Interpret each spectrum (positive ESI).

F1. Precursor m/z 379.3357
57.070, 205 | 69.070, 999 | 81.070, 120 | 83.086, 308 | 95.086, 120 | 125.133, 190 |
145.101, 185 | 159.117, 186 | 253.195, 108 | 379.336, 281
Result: Ion formula C28H43+; adduct and structure open. tR 8.4 min.
Peaks: 379.336 C28H43+ precursor | 253.195 C19H25+ | 159.117 C12H15+ | 145.101 C11H13+ | 125.133 C9H17+ | 95.086 C7H11+ | 83.086 C6H11+ | 81.070 C6H9+ | 69.070 C5H9+ | 57.070 C4H9+
Candidates, with the chance of each: 0.26 Ergosterol, CC(C)C(C)C=CC(C)C1CCC2C3=CC=C4CC(O)CCC4(C)C3CCC21C as [M+H-H2O]+ | 0.08 CC(C)C(C)C=CC(C)C1CCC2C3C(O)C=C4CC(O)CCC4(C)C3CCC12C as [M+H-2H2O]+ | 0.04 CC1=C(C=CC2=CCCC3(C)C2CCC3C(C)C=CC(C)C(C)C)CC(O)CC1 as [M+H-H2O]+ | 0.03 ergosta-7,22-diene-3beta,6beta-diol, CC(C)C(C)C=CC(C)C1CCC2C3=CC(O)C4CC(O)CCC4(C)C3CCC21C as [M+H-2H2O]+ | 0.59 not listed

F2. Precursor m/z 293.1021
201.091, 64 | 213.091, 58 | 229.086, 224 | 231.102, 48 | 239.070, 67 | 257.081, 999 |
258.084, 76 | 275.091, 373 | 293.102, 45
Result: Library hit: Altenuene; C15H16O6; [M+H]+; COc1cc(O)c2c(c1)C1=CC(O)C(O)CC1(C)OC2=O. Isomers are not excluded. tR 8.4 min.
Peaks: 293.102 C15H17O6+ precursor | 275.091 C15H15O5+ | 257.081 C15H13O4+ | 239.070 C15H11O3+ | 231.102 C14H15O3+ | 229.086 C14H13O3+ | 213.091 C14H13O2+

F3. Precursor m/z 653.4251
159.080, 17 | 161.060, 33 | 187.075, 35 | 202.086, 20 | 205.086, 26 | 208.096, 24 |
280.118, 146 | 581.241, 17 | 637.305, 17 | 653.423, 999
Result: Not annotated. tR 8.4 min.

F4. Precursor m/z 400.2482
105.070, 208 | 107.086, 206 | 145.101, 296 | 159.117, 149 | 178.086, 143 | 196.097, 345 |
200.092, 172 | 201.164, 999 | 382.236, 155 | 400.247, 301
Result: Tentative: Altersetin (C24H33NO4, [M+H]+), CC=CC=CC1C=CC2CC(C)CCC2C1(C)C(O)=C1C(=O)C(C(C)O)N=C1O, or a close isomer. Alternative with the same formula: CC=CC=CC1C=CC2CC(C)CCC2C1(C)C(=O)c1c(O)[nH]c(C(C)O)c1O. tR 8.4 min.
Peaks: 400.247 C24H34NO4+ precursor | 201.164 C15H21+ | 196.097 C10H14NO3+ | 178.086 C10H12NO2+ | 159.117 C12H15+ | 145.101 C11H13+ | 107.086 C8H11+ | 105.070 C8H9+

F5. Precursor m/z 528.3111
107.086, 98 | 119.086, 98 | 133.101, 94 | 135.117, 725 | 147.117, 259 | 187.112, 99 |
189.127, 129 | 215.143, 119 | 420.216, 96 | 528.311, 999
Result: C34H42NO4+; most likely C34H41NO4 as [M+H]+. No structure assigned. tR 8.4 min.
Peaks: 528.311 C34H42NO4+ precursor | 420.216 C26H30NO4+ | 215.143 C15H19O+ | 189.127 C13H17O+ | 187.112 C13H15O+ | 147.117 C11H15+ | 135.117 C10H15+ | 133.101 C10H13+ | 119.086 C9H11+ | 107.086 C8H11+
Candidates for C34H41NO4 [M+H]+, with the chance of each: 0.10 Phomapyrrolidone B, CC1=CC2(C)C(=C(C)C3C4CC(C)CC(C)C4C4Oc5ccc(cc5)CC5C(O)=NC(=O)C5C(=O)C2C43)C1C | 0.90 not listed

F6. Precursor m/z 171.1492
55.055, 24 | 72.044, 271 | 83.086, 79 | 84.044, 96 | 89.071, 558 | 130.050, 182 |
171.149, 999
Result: C9H19N2O+; most likely C9H18N2O as [M+H]+. No structure assigned. tR 8.5 min.
Peaks: 171.149 C9H19N2O+ precursor | 89.071 C3H9N2O+ | 84.044 C4H6NO+ | 83.086 C6H11+ | 72.044 C3H6NO+ | 55.055 C4H7+
Candidates for C9H18N2O [M+H]+, with the chance of each: 0.14 3-Cyclohexyl-1,1-dimethylurea, CN(C)C(=O)NC1CCCCC1 | 0.86 not listed

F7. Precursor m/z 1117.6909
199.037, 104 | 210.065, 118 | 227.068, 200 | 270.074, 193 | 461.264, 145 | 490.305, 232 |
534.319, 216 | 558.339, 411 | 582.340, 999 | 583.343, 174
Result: Unassigned. tR 8.5 min.

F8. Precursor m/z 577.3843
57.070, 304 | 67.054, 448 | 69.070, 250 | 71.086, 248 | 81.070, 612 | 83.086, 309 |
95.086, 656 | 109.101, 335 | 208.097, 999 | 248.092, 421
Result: C32H53N2O7+; most likely C32H49NO7 as [M+NH4]+. No structure assigned. tR 8.5 min.
Peaks: 248.092 C13H14NO4+ | 208.097 C11H14NO3+ | 109.101 C8H13+ | 95.086 C7H11+ | 83.086 C6H11+ | 81.070 C6H9+ | 71.086 C5H11+ | 69.070 C5H9+ | 67.054 C5H7+ | 57.070 C4H9+

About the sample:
Species: Alternaria
Mass spectrometer: Q Exactive
Time: 3 weeks
Method: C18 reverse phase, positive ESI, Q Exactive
Extract: ethyl acetate
Material: fungal culture extract
Data set: Chemical and Genetic Fungal Diversity
Accession: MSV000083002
